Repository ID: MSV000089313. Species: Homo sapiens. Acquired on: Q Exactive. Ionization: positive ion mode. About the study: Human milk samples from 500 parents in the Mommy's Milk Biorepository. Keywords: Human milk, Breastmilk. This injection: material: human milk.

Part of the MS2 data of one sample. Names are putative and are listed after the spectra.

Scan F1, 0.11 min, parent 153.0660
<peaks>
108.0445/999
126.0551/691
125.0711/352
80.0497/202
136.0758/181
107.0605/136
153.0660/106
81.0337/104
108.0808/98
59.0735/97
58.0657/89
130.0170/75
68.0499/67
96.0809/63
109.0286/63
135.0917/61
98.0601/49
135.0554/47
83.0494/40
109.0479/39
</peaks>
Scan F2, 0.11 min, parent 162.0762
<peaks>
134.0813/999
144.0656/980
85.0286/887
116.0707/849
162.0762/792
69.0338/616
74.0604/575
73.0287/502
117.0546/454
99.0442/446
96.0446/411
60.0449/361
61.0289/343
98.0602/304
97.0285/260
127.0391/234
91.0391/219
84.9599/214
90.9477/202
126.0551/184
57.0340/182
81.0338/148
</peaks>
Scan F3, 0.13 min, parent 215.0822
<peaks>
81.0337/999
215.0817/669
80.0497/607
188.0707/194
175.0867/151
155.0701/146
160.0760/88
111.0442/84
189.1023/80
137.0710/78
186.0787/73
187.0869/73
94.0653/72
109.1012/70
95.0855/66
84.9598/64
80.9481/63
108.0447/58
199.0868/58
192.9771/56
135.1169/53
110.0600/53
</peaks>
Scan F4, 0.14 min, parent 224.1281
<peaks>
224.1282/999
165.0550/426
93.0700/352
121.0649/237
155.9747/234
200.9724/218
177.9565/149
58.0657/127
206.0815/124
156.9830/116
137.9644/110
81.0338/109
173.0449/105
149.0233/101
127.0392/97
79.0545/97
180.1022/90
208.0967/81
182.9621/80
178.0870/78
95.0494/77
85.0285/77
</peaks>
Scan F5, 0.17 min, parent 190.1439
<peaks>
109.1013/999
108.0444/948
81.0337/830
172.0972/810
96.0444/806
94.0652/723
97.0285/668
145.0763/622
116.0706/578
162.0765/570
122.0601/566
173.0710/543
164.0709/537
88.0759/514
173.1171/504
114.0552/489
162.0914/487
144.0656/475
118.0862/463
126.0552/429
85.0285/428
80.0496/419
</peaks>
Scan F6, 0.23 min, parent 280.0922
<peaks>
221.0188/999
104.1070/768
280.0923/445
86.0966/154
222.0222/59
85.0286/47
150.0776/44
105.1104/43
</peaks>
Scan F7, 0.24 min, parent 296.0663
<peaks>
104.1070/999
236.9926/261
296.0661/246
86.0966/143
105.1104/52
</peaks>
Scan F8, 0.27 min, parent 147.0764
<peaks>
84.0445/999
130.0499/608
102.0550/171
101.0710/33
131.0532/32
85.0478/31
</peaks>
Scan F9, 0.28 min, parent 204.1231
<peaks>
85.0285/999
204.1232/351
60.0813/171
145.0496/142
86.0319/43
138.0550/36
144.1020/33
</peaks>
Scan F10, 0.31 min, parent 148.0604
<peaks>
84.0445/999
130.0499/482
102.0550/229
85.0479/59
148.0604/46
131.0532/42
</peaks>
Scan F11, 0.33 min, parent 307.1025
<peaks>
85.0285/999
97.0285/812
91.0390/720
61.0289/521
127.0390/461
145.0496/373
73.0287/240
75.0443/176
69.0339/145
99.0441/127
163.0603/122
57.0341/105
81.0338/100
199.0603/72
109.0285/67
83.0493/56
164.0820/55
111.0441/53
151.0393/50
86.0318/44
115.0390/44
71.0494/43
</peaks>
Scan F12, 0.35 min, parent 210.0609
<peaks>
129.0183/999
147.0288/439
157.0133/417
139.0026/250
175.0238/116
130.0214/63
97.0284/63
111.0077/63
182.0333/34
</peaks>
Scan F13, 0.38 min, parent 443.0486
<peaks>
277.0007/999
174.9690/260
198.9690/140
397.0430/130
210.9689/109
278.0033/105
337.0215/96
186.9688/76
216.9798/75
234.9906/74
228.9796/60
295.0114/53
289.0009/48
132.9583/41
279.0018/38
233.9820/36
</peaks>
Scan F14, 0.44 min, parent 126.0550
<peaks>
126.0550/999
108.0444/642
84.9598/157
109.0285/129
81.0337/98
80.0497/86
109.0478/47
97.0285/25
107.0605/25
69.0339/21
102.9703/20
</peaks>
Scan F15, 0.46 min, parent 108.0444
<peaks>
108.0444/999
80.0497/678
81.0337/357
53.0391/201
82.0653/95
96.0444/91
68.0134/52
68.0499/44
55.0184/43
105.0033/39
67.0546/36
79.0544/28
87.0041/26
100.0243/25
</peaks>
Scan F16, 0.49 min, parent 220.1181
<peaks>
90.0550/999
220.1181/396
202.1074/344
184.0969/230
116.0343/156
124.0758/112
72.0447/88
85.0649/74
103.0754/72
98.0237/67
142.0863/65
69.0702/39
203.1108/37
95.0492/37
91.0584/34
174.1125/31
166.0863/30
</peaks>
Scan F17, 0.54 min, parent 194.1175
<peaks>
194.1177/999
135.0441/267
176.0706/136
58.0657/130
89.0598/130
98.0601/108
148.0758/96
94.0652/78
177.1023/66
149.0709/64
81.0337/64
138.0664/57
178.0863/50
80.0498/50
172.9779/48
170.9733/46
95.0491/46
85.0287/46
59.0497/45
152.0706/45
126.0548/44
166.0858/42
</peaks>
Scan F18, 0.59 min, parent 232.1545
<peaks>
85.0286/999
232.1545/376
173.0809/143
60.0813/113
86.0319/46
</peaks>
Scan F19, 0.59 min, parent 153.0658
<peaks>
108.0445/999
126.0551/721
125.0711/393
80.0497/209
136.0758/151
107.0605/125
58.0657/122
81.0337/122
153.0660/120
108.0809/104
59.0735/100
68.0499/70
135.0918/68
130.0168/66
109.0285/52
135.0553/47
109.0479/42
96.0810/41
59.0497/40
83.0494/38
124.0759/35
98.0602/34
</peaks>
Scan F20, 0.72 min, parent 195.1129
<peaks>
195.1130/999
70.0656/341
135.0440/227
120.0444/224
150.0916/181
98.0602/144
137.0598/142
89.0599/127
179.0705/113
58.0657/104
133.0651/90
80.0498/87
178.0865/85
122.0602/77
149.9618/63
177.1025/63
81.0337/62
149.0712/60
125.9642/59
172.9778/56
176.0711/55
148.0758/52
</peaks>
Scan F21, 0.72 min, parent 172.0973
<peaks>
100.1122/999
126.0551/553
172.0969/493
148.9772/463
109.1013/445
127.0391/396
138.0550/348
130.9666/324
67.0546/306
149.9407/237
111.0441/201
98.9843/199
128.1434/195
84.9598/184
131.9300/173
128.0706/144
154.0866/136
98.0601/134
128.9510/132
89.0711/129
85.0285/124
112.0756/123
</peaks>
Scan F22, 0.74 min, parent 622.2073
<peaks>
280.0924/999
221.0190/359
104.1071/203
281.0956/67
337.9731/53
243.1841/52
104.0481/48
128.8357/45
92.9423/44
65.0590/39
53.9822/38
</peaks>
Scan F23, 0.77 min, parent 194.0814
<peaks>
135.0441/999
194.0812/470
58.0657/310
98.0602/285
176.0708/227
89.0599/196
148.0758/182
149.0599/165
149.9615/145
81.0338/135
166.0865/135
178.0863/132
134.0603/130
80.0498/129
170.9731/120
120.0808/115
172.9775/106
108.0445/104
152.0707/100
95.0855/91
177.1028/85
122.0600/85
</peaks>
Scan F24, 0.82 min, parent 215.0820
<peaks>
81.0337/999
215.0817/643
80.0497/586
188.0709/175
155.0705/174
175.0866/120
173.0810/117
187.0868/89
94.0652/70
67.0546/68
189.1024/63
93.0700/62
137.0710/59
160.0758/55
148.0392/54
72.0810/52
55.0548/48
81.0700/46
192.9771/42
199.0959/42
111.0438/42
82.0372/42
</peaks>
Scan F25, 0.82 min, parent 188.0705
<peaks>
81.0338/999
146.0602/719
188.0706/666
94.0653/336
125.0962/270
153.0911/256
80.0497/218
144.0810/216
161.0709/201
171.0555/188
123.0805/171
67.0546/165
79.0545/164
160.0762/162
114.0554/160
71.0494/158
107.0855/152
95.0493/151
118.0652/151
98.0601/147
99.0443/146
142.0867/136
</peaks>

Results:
F1 (153.0660): C7H9N2O2+; most likely C7H8N2O2 as [M+H]+. No structure assigned.
F2 (162.0762): Composition C6H12NO4+; not identified further.
F3 (215.0822): Composition C12H11N2O2+; not identified further.
F4 (224.1281): Composition C12H18NO3+; not identified further.
F5 (190.1439): Composition C9H20NO3+; not identified further. Confidence 0.94.
F6 (280.0922): Best structure, with high confidence: Glycero-3-phosphocholine, C[N+](C)(C)CCOP(=O)([O-])OCC(O)CO (C8H20NO6P, [M+Na]+).
Ranked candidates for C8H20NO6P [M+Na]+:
- Glycero-3-phosphocholine, C[N+](C)(C)CCOP(=O)([O-])OCC(O)CO, p=0.97
- other, p=0.03
F7 (296.0663): Best structure, with high confidence: Glycero-3-phosphocholine, C[N+](C)(C)CCOP(=O)([O-])OCC(O)CO (C8H20NO6P, [M+K]+). Class: Glycerophospholipids.
Ranked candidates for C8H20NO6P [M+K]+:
- Glycero-3-phosphocholine, C[N+](C)(C)CCOP(=O)([O-])OCC(O)CO, p=0.95
- other, p=0.05
F8 (147.0764): Neutral formula C5H10N2O3 ([M+H]+); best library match Glutamine, SMILES N=C(O)CCC(N)C(=O)O. Compound class: Organic acids and derivatives / Carboxylic acids and derivatives.
F9 (204.1231): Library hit: Acetylcarnitine; C9H18NO4; [M]+; CC(=O)OC(CC(=O)O)C[N+](C)(C)C.
F10 (148.0604): Putatively glutamic acid (C5H9NO4, [M+H]+): NC(CCC(=O)O)C(=O)O. Belongs to Carboxylic acids and derivatives.
F11 (307.1025): Level 3: related to the [M+H-H2O]+ ion of Melibiose, OCC1OC(OCC2OC(O)C(O)C(O)C2O)C(O)C(O)C1O, with -H2O (-18.0106 Da). 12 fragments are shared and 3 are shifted. Ion formula C12H19O9+. The scaffold is a hypothesis.
F12 (210.0609): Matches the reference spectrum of Citric acid. Formula C6H8O7, ion [M+NH4]+, structure C(=O)(O)CC(O)(CC(=O)O)C(=O)O. Belongs to Carboxylic acids and derivatives.
F13 (443.0486): Unassigned.
F14 (126.0550): Composition C6H8NO2+; not identified further. Confidence 1.00.
F15 (108.0444): Composition C6H6NO+; not identified further.
Ranked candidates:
- 3-amino-4-hydroxycyclohexa-2,5-dien-1-one, NC1=CC(=O)C=CC1O as [M+H-H2O]+, p=0.18
- Pyridine-3-carbaldehyde, O=Cc1cccnc1 as [M+H]+, p=0.05
- other, p=0.77
F16 (220.1181): Putatively pantothenic acid (C9H17NO5, [M+H]+): CC(C)(CO)C(O)C(=O)NCCC(=O)O. Compound class: Organooxygen compounds.
F17 (194.1175): Composition C11H16NO2+; not identified further.
Ranked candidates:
- (3-carboxyphenyl)methyl-trimethylazanium, C[N+](C)(C)Cc1cccc(C(=O)O)c1 as [M]+, p=0.21
- (4-carboxyphenyl)methyl-trimethylazanium, C[N+](C)(C)Cc1ccc(C(=O)O)cc1 as [M]+, p=0.15
- 1,3-Benzodioxolylbutanamine, CCC(N)Cc1ccc2c(c1)OCO2 as [M+H]+, p=0.08
- C[N+](C)(C)Cc1ccc2c(c1)OCO2 as [M]+ (in silico), p=0.03
- other, p=0.53
F18 (232.1545): C11H21NO4, seen as [M+H]+: CAR 4:0.
F19 (153.0658): C7H9N2O2+; most likely C7H8N2O2 as [M+H]+. No structure assigned.
F20 (195.1129): Composition C10H15N2O2+; not identified further.
F21 (172.0973): Composition C8H14NO3+; not identified further.
F22 (622.2073): Not annotated.
F23 (194.0814): Composition C10H12NO3+; not identified further. Confidence 0.99.
F24 (215.0820): Composition C12H11N2O2+; not identified further.
F25 (188.0705): Ion formula probably C11H10NO2+. Confidence 0.88.
